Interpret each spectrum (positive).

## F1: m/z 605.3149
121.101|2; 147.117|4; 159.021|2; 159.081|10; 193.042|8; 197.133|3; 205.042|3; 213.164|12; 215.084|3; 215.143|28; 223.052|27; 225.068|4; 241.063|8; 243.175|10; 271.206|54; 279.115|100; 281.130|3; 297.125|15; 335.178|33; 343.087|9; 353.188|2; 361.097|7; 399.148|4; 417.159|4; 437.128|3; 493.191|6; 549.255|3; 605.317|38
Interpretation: [M+H]+, C33H50O6P2, CC(C)(C)c1cc(C(C)(C)C)ccc1OP1OCC2(CO1)COP(Oc1ccc(C(C)(C)C)cc1C(C)(C)C)OC2, Bis (2,4-di-tert-butylphenyl) pentaerythritol diphosphite [level 2]. Eluted at 1234 s.
Fragment ions: 159.081 C11H11O+; 213.164 C16H21+; 215.143 C15H19O+; 223.052 C11H12O3P+; 243.175 C17H23O+; 271.206 C19H27O+; 279.115 C15H20O3P+; 335.178 C19H28O3P+; 605.317 C33H51O6P2+ precursor

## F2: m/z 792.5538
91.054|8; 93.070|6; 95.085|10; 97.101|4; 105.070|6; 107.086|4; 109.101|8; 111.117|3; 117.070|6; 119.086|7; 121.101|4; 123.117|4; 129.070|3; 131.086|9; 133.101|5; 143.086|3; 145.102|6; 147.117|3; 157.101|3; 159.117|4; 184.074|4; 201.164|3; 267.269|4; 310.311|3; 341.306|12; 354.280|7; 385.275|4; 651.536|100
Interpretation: phosphatidylethanolamine; PE 40:6; C45H78NO8P; [M+H]+. Eluted at 1242 s.
Fragment ions: 91.054 C7H7+; 93.070 C7H9+; 95.085 C7H11+; 97.101 C7H13+; 105.070 C8H9+; 107.086 C8H11+; 109.101 C8H13+; 117.070 C9H9+; 119.086 C9H11+; 123.117 C9H15+; 131.086 C10H11+; 133.101 C10H13+; 145.102 C11H13+; 267.269 C18H35O+; 341.306 C21H41O3+; 354.280 C24H36NO+; 385.275 C25H37O3+; 651.536 C43H71O4+ loss of C2H8NO4P

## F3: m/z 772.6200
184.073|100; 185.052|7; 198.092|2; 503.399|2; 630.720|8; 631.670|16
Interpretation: Level 3: PC O-36:2 | C44H86NO7P | [M+H]+. Eluted at 1308 s.
Fragment ions: 184.073 C5H15NO4P+

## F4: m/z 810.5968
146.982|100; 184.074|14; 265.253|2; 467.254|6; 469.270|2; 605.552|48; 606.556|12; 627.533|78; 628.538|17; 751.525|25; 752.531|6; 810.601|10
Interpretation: Composition C44H86NNaO8P+; not identified further. Eluted at 1322 s.
Fragment ions: 146.982 C2H5NaO4P+; 467.254 C23H41NaO6P+; 605.552 C39H73O4+; 751.525 C41H77NaO8P+ loss of C3H9N; 810.601 C44H86NNaO8P+ precursor

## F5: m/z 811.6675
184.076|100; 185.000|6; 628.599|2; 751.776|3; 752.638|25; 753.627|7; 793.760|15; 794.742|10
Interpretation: Ion C47H92N2O6P+, likely [M+H]+ of C47H91N2O6P; structure open. Class: Sphingolipids. Eluted at 1328 s.
Fragment ions: 184.076 C12H10NO+; 185.000 C7H6O4P+; 753.627 C44H86N2O5P+ loss of C3H6O

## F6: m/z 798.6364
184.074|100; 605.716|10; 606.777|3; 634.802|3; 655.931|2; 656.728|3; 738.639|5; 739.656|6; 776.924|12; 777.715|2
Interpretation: Lipid: PC O-38:3 (C46H88NO7P, [M+H]+). Eluted at 1339 s.
Fragment ions: 184.074 C5H15NO4P+

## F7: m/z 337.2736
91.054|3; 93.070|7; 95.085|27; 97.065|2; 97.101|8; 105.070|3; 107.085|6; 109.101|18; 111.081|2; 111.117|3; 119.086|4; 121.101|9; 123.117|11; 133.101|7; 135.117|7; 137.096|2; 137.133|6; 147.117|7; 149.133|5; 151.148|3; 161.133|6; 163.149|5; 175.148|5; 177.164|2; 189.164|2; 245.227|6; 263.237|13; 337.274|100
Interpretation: Composition C21H37O3+; not identified further. Eluted at 1351 s.
Fragment ions: 91.054 C7H7+; 93.070 C7H9+; 95.085 C7H11+; 97.065 C6H9O+; 97.101 C7H13+; 105.070 C8H9+; 107.085 C8H11+; 109.101 C8H13+; 111.081 C7H11O+; 111.117 C8H15+; 119.086 C9H11+; 121.101 C9H13+; 123.117 C9H15+; 133.101 C10H13+; 135.117 C10H15+; 137.096 C9H13O+; 137.133 C10H17+; 147.117 C11H15+ loss of C10H22O3; 149.133 C11H17+ loss of C10H20O3; 151.148 C11H19+ loss of C10H18O3; 161.133 C12H17+ loss of C9H20O3; 163.149 C12H19+ loss of C9H18O3; 175.148 C13H19+ loss of C8H18O3; 177.164 C13H21+ loss of C8H16O3; 189.164 C14H21+ loss of C7H16O3; 245.227 C18H29+ loss of C3H8O3; 263.237 C18H31O+ loss of C3H6O2; 337.274 C21H37O3+ precursor

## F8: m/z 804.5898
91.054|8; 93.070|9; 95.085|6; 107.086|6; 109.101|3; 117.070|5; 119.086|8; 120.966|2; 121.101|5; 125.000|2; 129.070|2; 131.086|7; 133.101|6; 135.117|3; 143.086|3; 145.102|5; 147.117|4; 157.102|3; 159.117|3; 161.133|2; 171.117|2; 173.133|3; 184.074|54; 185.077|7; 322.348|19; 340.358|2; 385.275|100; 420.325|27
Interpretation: Composition C47H83NO7P+; not identified further. Class: Glycerophospholipids. Eluted at 1368 s.
Fragment ions: 91.054 C7H7+; 93.070 C7H9+; 95.085 C7H11+; 107.086 C8H11+; 117.070 C9H9+; 119.086 C9H11+; 121.101 C9H13+; 131.086 C10H11+; 133.101 C10H13+; 145.102 C11H13+; 184.074 C5H15NO4P+; 322.348 C22H44N+; 385.275 C25H37O3+

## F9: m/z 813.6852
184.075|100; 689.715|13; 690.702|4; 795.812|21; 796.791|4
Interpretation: [M+H]+ of SM 42:2;O2, C47H93N2O6P (rule-based lipid annotation). Eluted at 1378 s.
Fragment ions: 184.075 C12H10NO+

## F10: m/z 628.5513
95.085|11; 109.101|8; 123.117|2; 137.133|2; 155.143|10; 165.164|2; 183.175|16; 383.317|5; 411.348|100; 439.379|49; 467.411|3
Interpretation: triacylglycerol; TG 34:0; C37H70O6; [M+NH4]+. Eluted at 1407 s.
Fragment ions: 95.085 C7H11+; 109.101 C8H13+; 155.143 C10H19O+; 183.175 C12H23O+; 383.317 C23H43O4+; 411.348 C25H47O4+; 439.379 C27H51O4+ loss of C10H23NO2

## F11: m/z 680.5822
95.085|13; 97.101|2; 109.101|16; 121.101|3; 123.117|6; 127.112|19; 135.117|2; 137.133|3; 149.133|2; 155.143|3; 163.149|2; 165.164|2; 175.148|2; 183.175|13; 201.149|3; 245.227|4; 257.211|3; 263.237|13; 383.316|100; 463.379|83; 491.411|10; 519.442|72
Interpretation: Lipid: TG 38:2 (C41H74O6, [M+NH4]+). Eluted at 1427 s.
Fragment ions: 95.085 C7H11+; 109.101 C8H13+; 123.117 C9H15+; 127.112 C8H15O+; 183.175 C12H23O+; 263.237 C18H31O+; 383.316 C23H43O4+; 463.379 C29H51O4+; 491.411 C31H55O4+ loss of C10H23NO2; 519.442 C33H59O4+ loss of C8H19NO2

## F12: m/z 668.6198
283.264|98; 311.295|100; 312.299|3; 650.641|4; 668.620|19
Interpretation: Best ion formula, uncertain: C41H82NO5+. Eluted at 1432 s.
Fragment ions: 283.264 C18H35O2+; 311.295 C20H39O2+; 668.620 C41H82NO5+ precursor

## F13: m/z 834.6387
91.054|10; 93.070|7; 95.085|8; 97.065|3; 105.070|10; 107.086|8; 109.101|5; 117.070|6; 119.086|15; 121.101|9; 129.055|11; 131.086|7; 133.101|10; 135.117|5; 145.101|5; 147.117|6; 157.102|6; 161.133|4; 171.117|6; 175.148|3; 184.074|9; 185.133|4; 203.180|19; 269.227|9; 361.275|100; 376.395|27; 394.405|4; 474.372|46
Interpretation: Composition C49H89NO7P+; not identified further. Class: Glycerophospholipids. Eluted at 1441 s.
Fragment ions: 91.054 C7H7+; 93.070 C7H9+; 95.085 C7H11+; 105.070 C8H9+; 107.086 C8H11+; 109.101 C8H13+; 117.070 C9H9+; 119.086 C9H11+; 121.101 C9H13+; 129.055 C6H9O3+; 131.086 C10H11+; 133.101 C10H13+; 135.117 C10H15+; 145.101 C11H13+; 147.117 C11H15+; 157.102 C12H13+; 161.133 C12H17+; 171.117 C13H15+; 184.074 C5H15NO4P+; 203.180 C15H23+; 269.227 C20H29+; 361.275 C23H37O3+; 376.395 C26H50N+; 474.372 C26H53NO4P+

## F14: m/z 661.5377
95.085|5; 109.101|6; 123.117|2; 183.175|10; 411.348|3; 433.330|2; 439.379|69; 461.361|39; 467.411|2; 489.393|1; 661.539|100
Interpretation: Best ion formula, uncertain: C39H74NaO6+. Eluted at 1463 s.
Fragment ions: 95.085 C7H11+; 109.101 C8H13+; 183.175 C12H23O+; 411.348 C25H47O4+; 439.379 C27H51O4+; 461.361 C27H50NaO4+; 661.539 C39H74NaO6+ precursor

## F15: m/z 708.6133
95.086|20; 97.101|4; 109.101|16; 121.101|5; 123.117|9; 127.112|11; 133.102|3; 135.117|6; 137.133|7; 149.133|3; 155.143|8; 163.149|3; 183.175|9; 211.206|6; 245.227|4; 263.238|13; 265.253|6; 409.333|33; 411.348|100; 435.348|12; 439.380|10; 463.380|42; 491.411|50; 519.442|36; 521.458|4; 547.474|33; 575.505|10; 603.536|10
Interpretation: Level 3: TG 40:2 | C43H78O6 | [M+NH4]+. Eluted at 1487 s.
Fragment ions: 95.086 C7H11+; 109.101 C8H13+; 121.101 C9H13+; 123.117 C9H15+; 127.112 C8H15O+; 135.117 C10H15+; 137.133 C10H17+; 155.143 C10H19O+; 183.175 C12H23O+; 211.206 C14H27O+; 245.227 C18H29+; 263.238 C18H31O+; 265.253 C18H33O+; 409.333 C25H45O4+; 411.348 C25H47O4+; 435.348 C27H47O4+; 439.380 C27H51O4+; 463.380 C29H51O4+; 491.411 C31H55O4+; 519.442 C33H59O4+ loss of C10H23NO2; 547.474 C35H63O4+ loss of C8H19NO2; 575.505 C37H67O4+ loss of C6H15NO2; 603.536 C39H71O4+ loss of C4H11NO2

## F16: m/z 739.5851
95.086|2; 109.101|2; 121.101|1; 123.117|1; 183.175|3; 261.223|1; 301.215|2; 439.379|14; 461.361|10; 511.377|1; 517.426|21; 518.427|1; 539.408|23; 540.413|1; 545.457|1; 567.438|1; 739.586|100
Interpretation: Ion C45H80NaO6+, likely [M+Na]+ of C45H80O6; structure open. Eluted at 1491 s.
Fragment ions: 95.086 C7H11+; 109.101 C8H13+; 183.175 C12H23O+; 301.215 C18H30NaO2+; 439.379 C27H51O4+; 517.426 C33H57O4+; 539.408 C33H56NaO4+; 739.586 C45H80NaO6+ precursor

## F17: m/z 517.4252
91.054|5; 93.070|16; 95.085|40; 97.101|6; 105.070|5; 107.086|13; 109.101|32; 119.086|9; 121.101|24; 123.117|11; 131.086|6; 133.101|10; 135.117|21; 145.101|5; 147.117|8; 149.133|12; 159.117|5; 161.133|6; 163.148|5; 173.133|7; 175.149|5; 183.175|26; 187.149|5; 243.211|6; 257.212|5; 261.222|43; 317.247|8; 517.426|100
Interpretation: Composition C33H57O4+; not identified further. Co-elutes with F16, which gives this ion as a fragment: possibly formed in the source. Eluted at 1491 s.
Fragment ions: 91.054 C7H7+; 93.070 C7H9+; 95.085 C7H11+; 97.101 C7H13+; 105.070 C8H9+; 107.086 C8H11+; 109.101 C8H13+; 119.086 C9H11+; 121.101 C9H13+; 123.117 C9H15+; 131.086 C10H11+; 133.101 C10H13+; 135.117 C10H15+; 145.101 C11H13+; 147.117 C11H15+; 149.133 C11H17+; 159.117 C12H15+; 161.133 C12H17+; 163.148 C12H19+; 173.133 C13H17+; 175.149 C13H19+; 183.175 C12H23O+; 187.149 C14H19+; 243.211 C18H27+; 257.212 C15H29O3+; 261.222 C18H29O+; 317.247 C21H33O2+; 517.426 C33H57O4+ precursor

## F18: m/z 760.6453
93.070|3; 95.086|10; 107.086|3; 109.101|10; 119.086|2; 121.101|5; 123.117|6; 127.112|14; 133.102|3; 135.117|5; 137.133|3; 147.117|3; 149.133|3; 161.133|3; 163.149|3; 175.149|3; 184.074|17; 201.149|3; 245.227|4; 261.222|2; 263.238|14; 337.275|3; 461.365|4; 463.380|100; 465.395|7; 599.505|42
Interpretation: [M+NH4]+ of TG 44:4, C47H82O6 (rule-based lipid annotation). Eluted at 1493 s.
Fragment ions: 95.086 C7H11+; 109.101 C8H13+; 121.101 C9H13+; 123.117 C9H15+; 127.112 C8H15O+; 135.117 C10H15+; 245.227 C18H29+; 263.238 C18H31O+; 461.365 C29H49O4+; 463.380 C29H51O4+; 465.395 C29H53O4+; 599.505 C39H67O4+ loss of C8H19NO2

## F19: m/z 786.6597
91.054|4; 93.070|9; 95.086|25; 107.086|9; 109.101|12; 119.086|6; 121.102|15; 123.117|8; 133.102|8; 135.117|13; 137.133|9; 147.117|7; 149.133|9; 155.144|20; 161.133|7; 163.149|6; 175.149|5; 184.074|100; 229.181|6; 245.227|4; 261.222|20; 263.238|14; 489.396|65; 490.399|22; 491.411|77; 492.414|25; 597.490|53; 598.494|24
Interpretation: triacylglycerol; TG 46:5; C49H84O6; [M+NH4]+. Eluted at 1500 s.
Fragment ions: 91.054 C7H7+; 93.070 C7H9+; 95.086 C7H11+; 107.086 C8H11+; 109.101 C8H13+; 119.086 C9H11+; 121.102 C9H13+; 123.117 C9H15+; 133.102 C10H13+; 135.117 C10H15+; 137.133 C10H17+; 147.117 C11H15+; 149.133 C11H17+; 155.144 C10H19O+; 161.133 C12H17+; 163.149 C12H19+; 175.149 C13H19+; 229.181 C13H25O3+; 245.227 C18H29+; 261.222 C18H29O+; 263.238 C18H31O+; 489.396 C31H53O4+; 491.411 C31H55O4+; 597.490 C39H65O4+ loss of C10H23NO2

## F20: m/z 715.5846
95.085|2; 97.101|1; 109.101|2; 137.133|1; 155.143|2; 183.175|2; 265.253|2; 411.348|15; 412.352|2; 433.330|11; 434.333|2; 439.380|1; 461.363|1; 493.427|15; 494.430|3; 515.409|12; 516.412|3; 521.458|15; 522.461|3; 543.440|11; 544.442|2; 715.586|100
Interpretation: Ion C43H80NaO6+, likely [M+Na]+ of C43H80O6; structure open. Class: Glycerolipids. Eluted at 1517 s.
Fragment ions: 95.085 C7H11+; 109.101 C8H13+; 155.143 C10H19O+; 183.175 C12H23O+; 265.253 C18H33O+; 411.348 C25H47O4+; 439.380 C27H51O4+; 493.427 C31H57O4+; 515.409 C31H56NaO4+; 521.458 C33H61O4+ loss of C10H19NaO2; 543.440 C33H60NaO4+ loss of C10H20O2; 715.586 C43H80NaO6+ precursor

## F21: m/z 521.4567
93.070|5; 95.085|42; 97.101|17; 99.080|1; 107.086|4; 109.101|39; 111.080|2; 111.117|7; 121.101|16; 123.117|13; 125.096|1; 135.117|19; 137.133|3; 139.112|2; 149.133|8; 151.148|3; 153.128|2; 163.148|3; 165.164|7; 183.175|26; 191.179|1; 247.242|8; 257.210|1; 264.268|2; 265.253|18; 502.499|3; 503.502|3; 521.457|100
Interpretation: Composition C33H61O4+; not identified further. Eluted at 1517 s.
Fragment ions: 93.070 C7H9+; 95.085 C7H11+; 97.101 C7H13+; 107.086 C8H11+; 109.101 C8H13+; 111.080 C7H11O+; 111.117 C8H15+; 121.101 C9H13+; 123.117 C9H15+; 135.117 C10H15+; 137.133 C10H17+; 139.112 C9H15O+; 149.133 C11H17+; 151.148 C11H19+; 153.128 C10H17O+; 163.148 C12H19+; 165.164 C12H21+; 183.175 C12H23O+; 247.242 C18H31+; 265.253 C18H33O+; 521.457 C33H61O4+ precursor

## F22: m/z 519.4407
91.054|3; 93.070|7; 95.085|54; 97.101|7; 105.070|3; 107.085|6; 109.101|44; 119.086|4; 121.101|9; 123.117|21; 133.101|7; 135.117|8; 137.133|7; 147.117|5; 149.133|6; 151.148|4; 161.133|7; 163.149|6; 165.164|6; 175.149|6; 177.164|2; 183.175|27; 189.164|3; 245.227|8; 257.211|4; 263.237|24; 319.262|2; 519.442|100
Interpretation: Composition C33H59O4+; not identified further. Class: Glycerolipids. Eluted at 1521 s.
Fragment ions: 91.054 C7H7+; 93.070 C7H9+; 95.085 C7H11+; 97.101 C7H13+; 105.070 C8H9+; 107.085 C8H11+; 109.101 C8H13+; 119.086 C9H11+; 121.101 C9H13+; 123.117 C9H15+; 133.101 C10H13+; 135.117 C10H15+; 137.133 C10H17+; 147.117 C11H15+; 149.133 C11H17+; 151.148 C11H19+; 161.133 C12H17+; 163.149 C12H19+; 165.164 C12H21+; 175.149 C13H19+; 183.175 C12H23O+; 189.164 C14H21+; 245.227 C18H29+; 257.211 C15H29O3+; 263.237 C18H31O+; 519.442 C33H59O4+ precursor

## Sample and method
Species: Homo sapiens
Mass spectrometer: LTQ Velos ETD
Preparation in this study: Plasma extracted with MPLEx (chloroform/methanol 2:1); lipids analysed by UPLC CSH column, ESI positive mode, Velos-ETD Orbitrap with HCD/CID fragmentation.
Method: LC-MS/MS lipidomics, positive mode
Material: blood plasma
Title: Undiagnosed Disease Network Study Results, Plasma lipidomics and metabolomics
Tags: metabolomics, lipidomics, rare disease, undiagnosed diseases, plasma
